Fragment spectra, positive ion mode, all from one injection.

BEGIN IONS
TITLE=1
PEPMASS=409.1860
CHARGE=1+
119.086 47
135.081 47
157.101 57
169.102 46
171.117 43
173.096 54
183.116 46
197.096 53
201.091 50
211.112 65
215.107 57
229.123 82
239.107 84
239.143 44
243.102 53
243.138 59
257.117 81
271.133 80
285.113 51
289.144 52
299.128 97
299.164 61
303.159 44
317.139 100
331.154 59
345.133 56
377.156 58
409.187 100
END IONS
Likely formula C21H28O8 ([M+H]+, ion C21H29O8+). Confidence 0.94. RT 9.0 min.
Fragment ions: 119.086 C9H11+; 135.081 C9H11O+; 157.101 C12H13+; 169.102 C13H13+; 171.117 C13H15+; 173.096 C12H13O+; 183.116 C14H15+; 197.096 C14H13O+; 201.091 C13H13O2+; 211.112 C15H15O+ loss of C6H14O7; 215.107 C14H15O2+ loss of C7H14O6; 229.123 C15H17O2+ loss of C6H12O6; 239.143 C17H19O+ loss of C4H10O7; 243.102 C15H15O3+ loss of C6H14O5; 243.138 C16H19O2+ loss of C5H10O6; 257.117 C16H17O3+ loss of C5H12O5; 271.133 C17H19O3+ loss of C4H10O5; 289.144 C17H21O4+ loss of C4H8O4; 299.128 C18H19O4+ loss of C3H10O4; 299.164 C19H23O3+ loss of C2H6O5; 303.159 C18H23O4+ loss of C3H6O4; 317.139 C18H21O5+ loss of C3H8O3; 331.154 C19H23O5+ loss of C2H6O3; 345.133 C19H21O6+ loss of C2H8O2; 409.187 precursor

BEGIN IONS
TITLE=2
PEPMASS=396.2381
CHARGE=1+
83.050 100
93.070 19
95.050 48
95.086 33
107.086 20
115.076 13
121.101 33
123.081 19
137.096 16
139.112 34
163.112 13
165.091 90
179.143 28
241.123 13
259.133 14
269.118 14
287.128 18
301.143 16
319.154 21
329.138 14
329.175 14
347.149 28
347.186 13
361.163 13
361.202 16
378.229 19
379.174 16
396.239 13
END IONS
Composition C21H34NO6+; not identified further. Confidence 1.00. RT 8.8 min.
Fragment ions: 83.050 C5H7O+; 93.070 C7H9+; 95.050 C6H7O+; 95.086 C7H11+; 107.086 C8H11+; 115.076 C6H11O2+; 121.101 C9H13+; 123.081 C8H11O+; 137.096 C9H13O+; 139.112 C9H15O+; 163.112 C11H15O+; 165.091 C10H13O2+; 179.143 C12H19O+; 301.143 C18H21O4+ loss of C3H13NO2; 319.154 C18H23O5+ loss of C3H11NO; 329.175 C20H25O4+ loss of CH9NO2; 347.186 C20H27O5+ loss of CH7NO; 361.202 C21H29O5+ loss of H2O + NH3; 378.229 C21H32NO5+ loss of H2O; 396.239 precursor

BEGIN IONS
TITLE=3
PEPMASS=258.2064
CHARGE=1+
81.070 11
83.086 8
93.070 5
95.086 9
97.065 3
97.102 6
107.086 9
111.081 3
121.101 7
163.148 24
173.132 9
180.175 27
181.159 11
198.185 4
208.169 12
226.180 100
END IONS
Likely formula C14H27NO3 ([M+H]+, ion C14H28NO3+). Likely class: Fatty Acyls. Confidence 0.99. RT 9.1 min.
Fragment ions: 81.070 C6H9+ loss of C8H19NO3; 83.086 C6H11+ loss of C8H17NO3; 93.070 C7H9+ loss of C7H19NO3; 95.086 C7H11+ loss of C7H17NO3; 97.102 C7H13+ loss of C7H15NO3; 107.086 C8H11+ loss of C6H17NO3; 121.101 C9H13+ loss of C5H15NO3; 163.148 C12H19+ loss of C2H9NO3; 173.132 C13H17+ loss of CH11NO3; 180.175 C12H22N+ loss of C2H6O3; 181.159 C12H21O+ loss of C2H7NO2; 198.185 C12H24NO+ loss of C2H4O2; 208.169 C13H22NO+ loss of CH6O2; 226.180 C13H24NO2+ loss of CH4O
Ranked candidates for C14H27NO3 [M+H]+: 9% COC(=O)CCCCCCCCCCCC(N)=O (in silico); 3% 14-amino-14-oxotetradecanoic acid, NC(=O)CCCCCCCCCCCCC(=O)O (in silico); 88% none of these

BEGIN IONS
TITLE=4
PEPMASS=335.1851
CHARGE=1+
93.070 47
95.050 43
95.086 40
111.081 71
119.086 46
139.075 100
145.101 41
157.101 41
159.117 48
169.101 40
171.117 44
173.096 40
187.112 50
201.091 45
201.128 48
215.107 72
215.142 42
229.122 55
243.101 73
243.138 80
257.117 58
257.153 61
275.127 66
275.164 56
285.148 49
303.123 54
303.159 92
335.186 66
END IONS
Composition C19H27O5+; not identified further. Confidence 1.00. RT 9.2 min.
Fragment ions: 93.070 C7H9+; 95.050 C6H7O+; 95.086 C7H11+; 111.081 C7H11O+; 119.086 C9H11+; 139.075 C8H11O2+ loss of C11H16O3; 145.101 C11H13+ loss of C8H14O5; 157.101 C12H13+ loss of C7H14O5; 159.117 C12H15+ loss of C7H12O5; 169.101 C13H13+ loss of C6H14O5; 171.117 C13H15+ loss of C6H12O5; 173.096 C12H13O+ loss of C7H14O4; 187.112 C13H15O+ loss of C6H12O4; 201.091 C13H13O2+ loss of C6H14O3; 201.128 C14H17O+ loss of C5H10O4; 215.107 C14H15O2+ loss of C5H12O3; 229.122 C15H17O2+ loss of C4H10O3; 243.138 C16H19O2+ loss of C3H8O3; 257.153 C17H21O2+ loss of C2H6O3; 285.148 C18H21O3+ loss of CH6O2; 335.186 precursor

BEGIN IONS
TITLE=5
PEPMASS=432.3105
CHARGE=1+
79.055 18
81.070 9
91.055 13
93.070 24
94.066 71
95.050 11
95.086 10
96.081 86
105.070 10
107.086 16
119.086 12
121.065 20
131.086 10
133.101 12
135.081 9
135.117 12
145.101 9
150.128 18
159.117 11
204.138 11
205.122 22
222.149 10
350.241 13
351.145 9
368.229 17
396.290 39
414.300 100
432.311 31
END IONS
Composition C26H42NO4+; not identified further. Confidence 1.00. RT 9.2 min.
Fragment ions: 79.055 C6H7+; 81.070 C6H9+; 91.055 C7H7+; 93.070 C7H9+; 94.066 C6H8N+; 95.050 C6H7O+; 95.086 C7H11+; 96.081 C6H10N+; 105.070 C8H9+; 107.086 C8H11+; 119.086 C9H11+; 121.065 C8H9O+; 131.086 C10H11+; 133.101 C10H13+; 135.081 C9H11O+; 135.117 C10H15+; 145.101 C11H13+; 150.128 C10H16N+; 159.117 C12H15+; 204.138 C13H18NO+; 205.122 C13H17O2+; 222.149 C13H20NO2+; 396.290 C26H38NO2+ loss of 2 H2O; 414.300 C26H40NO3+ loss of H2O; 432.311 precursor

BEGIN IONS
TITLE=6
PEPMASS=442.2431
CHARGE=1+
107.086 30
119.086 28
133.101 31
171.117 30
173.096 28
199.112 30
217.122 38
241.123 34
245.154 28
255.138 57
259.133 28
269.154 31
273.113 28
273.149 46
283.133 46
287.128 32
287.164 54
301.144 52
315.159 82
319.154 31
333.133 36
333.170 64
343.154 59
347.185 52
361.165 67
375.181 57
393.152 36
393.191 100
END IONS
Likely formula C22H32O8 ([M+NH4]+, ion C22H36NO8+). Confidence 0.97. RT 9.5 min.
Fragment ions: 107.086 C8H11+; 119.086 C9H11+; 133.101 C10H13+; 171.117 C13H15+; 173.096 C12H13O+; 199.112 C14H15O+; 217.122 C14H17O2+; 241.123 C16H17O2+; 245.154 C16H21O2+ loss of C6H15NO6; 315.159 C19H23O4+ loss of C3H13NO4; 333.170 C19H25O5+ loss of C3H11NO3; 343.154 C20H23O5+ loss of C2H13NO3; 361.165 C20H25O6+ loss of C2H11NO2; 375.181 C21H27O6+ loss of CH9NO2; 393.191 C21H29O7+ loss of CH7NO

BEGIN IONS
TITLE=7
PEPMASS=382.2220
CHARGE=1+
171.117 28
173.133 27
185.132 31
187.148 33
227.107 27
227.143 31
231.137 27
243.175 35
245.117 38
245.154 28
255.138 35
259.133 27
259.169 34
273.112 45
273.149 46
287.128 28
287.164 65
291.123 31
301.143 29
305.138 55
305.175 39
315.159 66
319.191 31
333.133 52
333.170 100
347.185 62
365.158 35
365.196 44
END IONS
Likely formula C20H28O6 ([M+NH4]+, ion C20H32NO6+). Confidence 0.93. RT 9.2 min.
Fragment ions: 171.117 C13H15+; 173.133 C13H17+; 185.132 C14H17+ loss of C6H15NO6; 187.148 C14H19+ loss of C6H13NO6; 243.175 C17H23O+ loss of C3H9NO5; 245.154 C16H21O2+ loss of C4H11NO4; 255.138 C17H19O2+ loss of C3H13NO4; 259.169 C17H23O2+ loss of C3H9NO4; 273.149 C17H21O3+ loss of C3H11NO3; 287.128 C17H19O4+ loss of C3H13NO2; 287.164 C18H23O3+ loss of C2H9NO3; 301.143 C18H21O4+ loss of C2H11NO2; 305.138 C17H21O5+ loss of C3H11NO; 315.159 C19H23O4+ loss of CH9NO2; 319.191 C19H27O4+ loss of CH5NO2; 333.170 C19H25O5+ loss of CH7NO; 365.196 C20H29O6+ loss of NH3

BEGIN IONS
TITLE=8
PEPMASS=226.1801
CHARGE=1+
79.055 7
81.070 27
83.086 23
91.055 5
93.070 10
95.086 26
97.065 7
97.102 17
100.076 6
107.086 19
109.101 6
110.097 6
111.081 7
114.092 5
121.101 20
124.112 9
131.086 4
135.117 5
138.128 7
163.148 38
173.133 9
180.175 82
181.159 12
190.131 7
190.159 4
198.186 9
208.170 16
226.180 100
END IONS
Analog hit: Brassylic acid | O=C(O)CCCCCCCCCCCC(=O)O | [M+H-H2O]+ | delta -0.9840 | +HN -O. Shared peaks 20, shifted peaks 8. That gives C13H24NO2+. Probably O replaced by NH (such as acid to amide); the site is not known. The scaffold is a hypothesis. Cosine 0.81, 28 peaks. May be an in-source fragment of scan 3. RT 9.1 min.
Fragment ions: 79.055 C6H7+ loss of C7H17NO2; 81.070 C6H9+ loss of C7H15NO2; 83.086 C6H11+ loss of C7H13NO2; 91.055 C7H7+ loss of C6H17NO2; 93.070 C7H9+ loss of C6H15NO2; 95.086 C7H11+ loss of C6H13NO2; 97.065 C6H9O+ loss of C7H15NO; 97.102 C7H13+ loss of C6H11NO2; 100.076 C5H10NO+ loss of C8H14O; 107.086 C8H11+ loss of C5H13NO2; 109.101 C8H13+ loss of C5H11NO2; 110.097 C7H12N+ loss of C6H12O2; 111.081 C7H11O+ loss of C6H13NO; 114.092 C6H12NO+ loss of C7H12O; 121.101 C9H13+ loss of C4H11NO2; 124.112 C8H14N+ loss of C5H10O2; 131.086 C10H11+ loss of C3H13NO2; 135.117 C10H15+ loss of C3H9NO2; 138.128 C9H16N+ loss of C4H8O2; 163.148 C12H19+ loss of CH5NO2; 173.133 C13H17+ loss of 2 H2O + NH3; 180.175 C12H22N+ loss of CH2O2; 181.159 C12H21O+ loss of CH3NO; 190.159 C13H20N+ loss of 2 H2O; 208.170 C13H22NO+ loss of H2O; 226.180 precursor

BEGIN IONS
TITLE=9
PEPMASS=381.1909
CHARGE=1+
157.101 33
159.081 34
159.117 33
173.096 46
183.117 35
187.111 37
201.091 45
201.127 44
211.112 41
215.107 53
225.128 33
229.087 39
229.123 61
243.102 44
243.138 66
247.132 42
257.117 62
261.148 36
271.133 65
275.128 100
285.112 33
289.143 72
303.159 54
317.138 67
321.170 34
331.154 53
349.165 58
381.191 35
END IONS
Likely formula C20H28O7 ([M+H]+, ion C20H29O7+). Confidence 0.94. RT 8.9 min.
Fragment ions: 157.101 C12H13+; 159.081 C11H11O+; 159.117 C12H15+; 173.096 C12H13O+; 183.117 C14H15+ loss of C6H14O7; 187.111 C13H15O+ loss of C7H14O6; 201.091 C13H13O2+ loss of C7H16O5; 201.127 C14H17O+ loss of C6H12O6; 215.107 C14H15O2+ loss of C6H14O5; 229.123 C15H17O2+ loss of C5H12O5; 243.138 C16H19O2+ loss of C4H10O5; 271.133 C17H19O3+ loss of C3H10O4; 275.128 C16H19O4+ loss of C4H10O3; 285.112 C17H17O4+ loss of C3H12O3; 289.143 C17H21O4+ loss of C3H8O3; 303.159 C18H23O4+ loss of C2H6O3; 321.170 C18H25O5+ loss of C2H4O2; 349.165 C19H25O6+ loss of CH4O; 381.191 precursor

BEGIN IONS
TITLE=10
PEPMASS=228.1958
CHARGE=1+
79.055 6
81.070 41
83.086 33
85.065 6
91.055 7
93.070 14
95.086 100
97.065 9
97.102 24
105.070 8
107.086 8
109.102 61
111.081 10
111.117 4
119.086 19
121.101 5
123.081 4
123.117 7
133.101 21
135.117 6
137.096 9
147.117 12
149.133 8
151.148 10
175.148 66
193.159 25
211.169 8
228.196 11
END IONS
Composition C13H26NO2+; not identified further. Likely class: Fatty Acyls. Confidence 1.00. RT 9.4 min.
Fragment ions: 79.055 C6H7+ loss of C7H19NO2; 81.070 C6H9+ loss of C7H17NO2; 83.086 C6H11+ loss of C7H15NO2; 85.065 C5H9O+ loss of C8H17NO; 91.055 C7H7+ loss of C6H19NO2; 93.070 C7H9+ loss of C6H17NO2; 95.086 C7H11+ loss of C6H15NO2; 97.065 C6H9O+ loss of C7H17NO; 97.102 C7H13+ loss of C6H13NO2; 105.070 C8H9+ loss of C5H17NO2; 107.086 C8H11+ loss of C5H15NO2; 109.102 C8H13+ loss of C5H13NO2; 111.081 C7H11O+ loss of C6H15NO; 119.086 C9H11+ loss of C4H15NO2; 121.101 C9H13+ loss of C4H13NO2; 123.081 C8H11O+ loss of C5H15NO; 123.117 C9H15+ loss of C4H11NO2; 133.101 C10H13+ loss of C3H13NO2; 135.117 C10H15+ loss of C3H11NO2; 147.117 C11H15+ loss of C2H11NO2; 149.133 C11H17+ loss of C2H9NO2; 151.148 C11H19+ loss of C2H7NO2; 175.148 C13H19+ loss of 2 H2O + NH3; 193.159 C13H21O+ loss of H2O + NH3; 211.169 C13H23O2+ loss of NH3; 228.196 precursor

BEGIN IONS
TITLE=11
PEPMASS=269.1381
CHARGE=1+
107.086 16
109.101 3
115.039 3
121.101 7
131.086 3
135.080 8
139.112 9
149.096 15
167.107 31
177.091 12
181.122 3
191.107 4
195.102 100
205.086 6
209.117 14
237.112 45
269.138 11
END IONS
Likely formula C14H20O5 ([M+H]+, ion C14H21O5+). Confidence 0.97. RT 9.0 min.
Fragment ions: 107.086 C8H11+ loss of C6H10O5; 121.101 C9H13+ loss of C5H8O5; 135.080 C9H11O+ loss of C5H10O4; 139.112 C9H15O+ loss of C5H6O4; 149.096 C10H13O+ loss of C4H8O4; 167.107 C10H15O2+ loss of C4H6O3; 177.091 C11H13O2+ loss of C3H8O3; 195.102 C11H15O3+ loss of C3H6O2; 205.086 C12H13O3+ loss of C2H8O2; 209.117 C12H17O3+ loss of C2H4O2; 237.112 C13H17O4+ loss of CH4O; 269.138 precursor

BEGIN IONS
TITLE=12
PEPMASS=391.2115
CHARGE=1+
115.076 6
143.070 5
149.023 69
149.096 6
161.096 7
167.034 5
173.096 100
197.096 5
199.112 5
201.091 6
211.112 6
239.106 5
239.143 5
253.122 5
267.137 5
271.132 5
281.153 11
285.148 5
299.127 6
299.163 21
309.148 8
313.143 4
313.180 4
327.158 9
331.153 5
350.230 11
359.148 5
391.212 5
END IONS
Likely formula C22H30O6 ([M+H]+, ion C22H31O6+). Confidence 0.95. RT 8.9 min.
Fragment ions: 115.076 C6H11O2+; 143.070 C7H11O3+; 149.023 C8H5O3+; 149.096 C10H13O+; 161.096 C11H13O+; 167.034 C8H7O4+; 173.096 C12H13O+; 197.096 C14H13O+ loss of C8H18O5; 199.112 C14H15O+ loss of C8H16O5; 201.091 C13H13O2+ loss of C9H18O4; 211.112 C15H15O+ loss of C7H16O5; 239.143 C17H19O+ loss of C5H12O5; 309.148 C20H21O3+ loss of C2H10O3; 391.212 precursor

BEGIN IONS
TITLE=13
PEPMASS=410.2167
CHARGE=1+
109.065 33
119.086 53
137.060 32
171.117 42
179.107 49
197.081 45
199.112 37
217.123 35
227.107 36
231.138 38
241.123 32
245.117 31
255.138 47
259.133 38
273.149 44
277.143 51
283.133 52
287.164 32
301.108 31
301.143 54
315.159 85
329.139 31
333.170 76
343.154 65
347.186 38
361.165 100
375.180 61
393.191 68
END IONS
Likely formula C21H28O7 ([M+NH4]+, ion C21H32NO7+). Confidence 0.99. RT 9.0 min.
Fragment ions: 109.065 C7H9O+; 119.086 C9H11+; 137.060 C8H9O2+; 171.117 C13H15+; 179.107 C11H15O2+; 197.081 C10H13O4+; 199.112 C14H15O+; 217.123 C14H17O2+ loss of C7H15NO5; 231.138 C15H19O2+ loss of C6H13NO5; 259.133 C16H19O3+ loss of C5H13NO4; 273.149 C17H21O3+ loss of C4H11NO4; 277.143 C16H21O4+ loss of C5H11NO3; 283.133 C18H19O3+ loss of C3H13NO4; 287.164 C18H23O3+ loss of C3H9NO4; 301.143 C18H21O4+ loss of C3H11NO3; 315.159 C19H23O4+ loss of C2H9NO3; 329.139 C19H21O5+ loss of C2H11NO2; 333.170 C19H25O5+ loss of C2H7NO2; 343.154 C20H23O5+ loss of CH9NO2; 347.186 C20H27O5+ loss of CH5NO2; 361.165 C20H25O6+ loss of CH7NO; 393.191 C21H29O7+ loss of NH3

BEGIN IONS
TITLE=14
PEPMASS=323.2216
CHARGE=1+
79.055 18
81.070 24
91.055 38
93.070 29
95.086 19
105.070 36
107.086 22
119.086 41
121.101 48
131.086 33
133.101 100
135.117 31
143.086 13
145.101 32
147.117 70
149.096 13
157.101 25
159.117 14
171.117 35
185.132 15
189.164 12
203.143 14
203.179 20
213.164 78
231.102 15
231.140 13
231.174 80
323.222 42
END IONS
Composition C19H31O4+; not identified further. Confidence 1.00. RT 9.3 min.
Fragment ions: 79.055 C6H7+; 81.070 C6H9+; 91.055 C7H7+; 93.070 C7H9+; 95.086 C7H11+; 105.070 C8H9+; 107.086 C8H11+; 119.086 C9H11+; 121.101 C9H13+; 131.086 C10H11+ loss of C9H20O4; 133.101 C10H13+ loss of C9H18O4; 135.117 C10H15+ loss of C9H16O4; 143.086 C11H11+ loss of C8H20O4; 145.101 C11H13+ loss of C8H18O4; 147.117 C11H15+ loss of C8H16O4; 149.096 C10H13O+ loss of C9H18O3; 157.101 C12H13+ loss of C7H18O4; 159.117 C12H15+ loss of C7H16O4; 171.117 C13H15+ loss of C6H16O4; 189.164 C14H21+ loss of C5H10O4; 203.143 C14H19O+ loss of C5H12O3; 203.179 C15H23+ loss of C4H8O4; 213.164 C16H21+ loss of C3H10O4; 231.174 C16H23O+ loss of C3H8O3; 323.222 precursor

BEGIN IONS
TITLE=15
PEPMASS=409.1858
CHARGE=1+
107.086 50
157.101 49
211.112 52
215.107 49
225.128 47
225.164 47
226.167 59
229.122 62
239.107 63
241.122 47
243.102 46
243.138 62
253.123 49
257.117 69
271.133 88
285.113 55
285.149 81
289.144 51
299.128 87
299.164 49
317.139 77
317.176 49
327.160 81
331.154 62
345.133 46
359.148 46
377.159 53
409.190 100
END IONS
Likely formula C21H28O8 ([M+H]+, ion C21H29O8+). Confidence 0.95. RT 8.3 min.
Fragment ions: 107.086 C8H11+; 157.101 C12H13+; 211.112 C15H15O+ loss of C6H14O7; 215.107 C14H15O2+ loss of C7H14O6; 225.128 C16H17O+ loss of C5H12O7; 225.164 C17H21+ loss of C4H8O8; 229.122 C15H17O2+ loss of C6H12O6; 241.122 C16H17O2+ loss of C5H12O6; 243.102 C15H15O3+ loss of C6H14O5; 243.138 C16H19O2+ loss of C5H10O6; 257.117 C16H17O3+ loss of C5H12O5; 271.133 C17H19O3+ loss of C4H10O5; 285.149 C18H21O3+ loss of C3H8O5; 289.144 C17H21O4+ loss of C4H8O4; 299.128 C18H19O4+ loss of C3H10O4; 299.164 C19H23O3+ loss of C2H6O5; 317.139 C18H21O5+ loss of C3H8O3; 317.176 C19H25O4+ loss of C2H4O4; 327.160 C20H23O4+ loss of CH6O4; 331.154 C19H23O5+ loss of C2H6O3; 345.133 C19H21O6+ loss of C2H8O2; 409.190 precursor

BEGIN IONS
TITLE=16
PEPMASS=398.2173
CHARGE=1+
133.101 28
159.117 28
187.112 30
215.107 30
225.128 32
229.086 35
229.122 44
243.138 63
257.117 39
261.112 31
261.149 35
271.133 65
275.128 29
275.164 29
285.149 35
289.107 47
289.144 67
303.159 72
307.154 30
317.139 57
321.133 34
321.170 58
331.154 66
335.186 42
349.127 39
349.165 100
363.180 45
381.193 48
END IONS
Likely formula C20H28O7 ([M+NH4]+, ion C20H32NO7+). Confidence 0.96. RT 9.1 min.
Fragment ions: 133.101 C10H13+; 159.117 C12H15+; 187.112 C13H15O+; 215.107 C14H15O2+ loss of C6H17NO5; 261.149 C16H21O3+ loss of C4H11NO4; 271.133 C17H19O3+ loss of C3H13NO4; 275.164 C17H23O3+ loss of C3H9NO4; 285.149 C18H21O3+ loss of C2H11NO4; 289.144 C17H21O4+ loss of C3H11NO3; 303.159 C18H23O4+ loss of C2H9NO3; 307.154 C17H23O5+ loss of C3H9NO2; 317.139 C18H21O5+ loss of C2H11NO2; 321.170 C18H25O5+ loss of C2H7NO2; 335.186 C19H27O5+ loss of CH5NO2; 349.165 C19H25O6+ loss of CH7NO; 381.193 C20H29O7+ loss of NH3

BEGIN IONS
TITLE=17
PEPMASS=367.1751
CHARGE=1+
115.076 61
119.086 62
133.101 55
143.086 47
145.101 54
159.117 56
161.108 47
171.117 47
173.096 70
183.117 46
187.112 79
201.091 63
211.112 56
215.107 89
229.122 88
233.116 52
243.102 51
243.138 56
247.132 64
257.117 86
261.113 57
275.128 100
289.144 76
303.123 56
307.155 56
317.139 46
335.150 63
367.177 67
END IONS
Likely formula C19H26O7 ([M+H]+, ion C19H27O7+). Confidence 0.92. RT 8.6 min.
Fragment ions: 115.076 C6H11O2+; 119.086 C9H11+; 133.101 C10H13+; 143.086 C11H11+; 145.101 C11H13+; 159.117 C12H15+; 171.117 C13H15+ loss of C6H12O7; 173.096 C12H13O+ loss of C7H14O6; 183.117 C14H15+ loss of C5H12O7; 187.112 C13H15O+ loss of C6H12O6; 201.091 C13H13O2+ loss of C6H14O5; 215.107 C14H15O2+ loss of C5H12O5; 229.122 C15H17O2+ loss of C4H10O5; 261.113 C15H17O4+ loss of C4H10O3; 275.128 C16H19O4+ loss of C3H8O3; 289.144 C17H21O4+ loss of C2H6O3; 303.123 C17H19O5+ loss of C2H8O2; 307.155 C17H23O5+ loss of C2H4O2; 317.139 C18H21O5+ loss of CH6O2; 335.150 C18H23O6+ loss of CH4O; 367.177 precursor

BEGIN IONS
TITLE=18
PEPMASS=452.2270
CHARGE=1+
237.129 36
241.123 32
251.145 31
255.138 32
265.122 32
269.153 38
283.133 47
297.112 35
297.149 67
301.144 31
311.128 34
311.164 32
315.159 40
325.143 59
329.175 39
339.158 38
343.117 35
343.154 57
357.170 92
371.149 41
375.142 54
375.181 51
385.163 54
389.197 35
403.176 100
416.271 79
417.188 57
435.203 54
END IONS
Likely formula C23H30O8 ([M+NH4]+, ion C23H34NO8+). Confidence 0.96. RT 8.9 min.
Fragment ions: 237.129 C17H17O+; 241.123 C16H17O2+; 255.138 C17H19O2+ loss of C6H15NO6; 301.144 C18H21O4+ loss of C5H13NO4; 311.164 C20H23O3+ loss of C3H11NO5; 315.159 C19H23O4+ loss of C4H11NO4; 325.143 C20H21O4+ loss of C3H13NO4; 329.175 C20H25O4+ loss of C3H9NO4; 343.154 C20H23O5+ loss of C3H11NO3; 357.170 C21H25O5+ loss of C2H9NO3; 375.181 C21H27O6+ loss of C2H7NO2; 389.197 C22H29O6+ loss of CH5NO2; 403.176 C22H27O7+ loss of CH7NO; 435.203 C23H31O8+ loss of NH3

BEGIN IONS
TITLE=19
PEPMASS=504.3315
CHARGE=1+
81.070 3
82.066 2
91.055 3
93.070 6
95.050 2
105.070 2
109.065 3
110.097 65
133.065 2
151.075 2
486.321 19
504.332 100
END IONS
Composition C29H46NO6+; not identified further. Confidence 0.98. RT 8.4 min.
Fragment ions: 81.070 C6H9+; 91.055 C7H7+; 93.070 C7H9+; 109.065 C7H9O+; 110.097 C7H12N+; 504.332 precursor

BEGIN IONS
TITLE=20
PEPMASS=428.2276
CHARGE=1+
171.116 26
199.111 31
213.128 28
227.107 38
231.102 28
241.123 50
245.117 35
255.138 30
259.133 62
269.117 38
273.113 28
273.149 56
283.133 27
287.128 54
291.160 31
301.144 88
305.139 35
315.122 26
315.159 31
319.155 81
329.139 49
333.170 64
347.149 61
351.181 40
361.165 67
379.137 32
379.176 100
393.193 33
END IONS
Likely formula C21H30O8 ([M+NH4]+, ion C21H34NO8+). Confidence 0.99. RT 9.0 min.
Fragment ions: 171.116 C13H15+; 199.111 C14H15O+; 213.128 C15H17O+; 227.107 C15H15O2+; 231.102 C14H15O3+ loss of C7H19NO5; 283.133 C18H19O3+ loss of C3H15NO5; 291.160 C17H23O4+ loss of C4H11NO4; 301.144 C18H21O4+ loss of C3H13NO4; 315.159 C19H23O4+ loss of C2H11NO4; 319.155 C18H23O5+ loss of C3H11NO3; 329.139 C19H21O5+ loss of C2H13NO3; 333.170 C19H25O5+ loss of C2H9NO3; 347.149 C19H23O6+ loss of C2H11NO2; 351.181 C19H27O6+ loss of C2H7NO2; 361.165 C20H25O6+ loss of CH9NO2; 379.176 C20H27O7+ loss of CH7NO; 393.193 C21H29O7+ loss of H2O + NH3

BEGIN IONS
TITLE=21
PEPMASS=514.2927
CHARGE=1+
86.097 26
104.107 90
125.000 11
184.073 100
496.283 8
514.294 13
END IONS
Level 3: LPC 18:5 | C26H44NO7P | [M+H]+. RT 9.4 min.
Fragment ions: 86.097 C5H12N+; 104.107 C5H14NO+; 125.000 C2H6O4P+; 184.073 C5H15NO4P+; 496.283 C26H43NO6P+ loss of H2O; 514.294 precursor

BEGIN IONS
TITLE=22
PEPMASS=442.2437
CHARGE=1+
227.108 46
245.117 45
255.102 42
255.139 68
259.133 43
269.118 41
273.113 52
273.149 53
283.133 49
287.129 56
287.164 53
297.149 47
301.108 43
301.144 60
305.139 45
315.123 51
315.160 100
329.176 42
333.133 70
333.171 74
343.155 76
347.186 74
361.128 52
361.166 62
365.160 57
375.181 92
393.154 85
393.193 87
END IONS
Likely formula C22H32O8 ([M+NH4]+, ion C22H36NO8+). Confidence 0.99. RT 9.1 min.
Fragment ions: 227.108 C15H15O2+; 297.149 C19H21O3+ loss of C3H15NO5; 315.160 C19H23O4+ loss of C3H13NO4; 329.176 C20H25O4+ loss of C2H11NO4; 333.171 C19H25O5+ loss of C3H11NO3; 343.155 C20H23O5+ loss of C2H13NO3; 347.186 C20H27O5+ loss of C2H9NO3; 361.166 C20H25O6+ loss of C2H11NO2; 365.160 C19H25O7+ loss of C3H11NO; 375.181 C21H27O6+ loss of CH9NO2; 393.193 C21H29O7+ loss of CH7NO

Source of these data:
Source given for the study: environmental samples
Instrument: Q Exactive
Sample metadata: extract: solid-phase extraction, PPL cartridge; setting: California Current Ecosystem, open ocean; material: seawater dissolved organic matter
Study: Student Cruise 2020 California Current Ecosystem
Tags: DOM, Ocean, CCE
Repository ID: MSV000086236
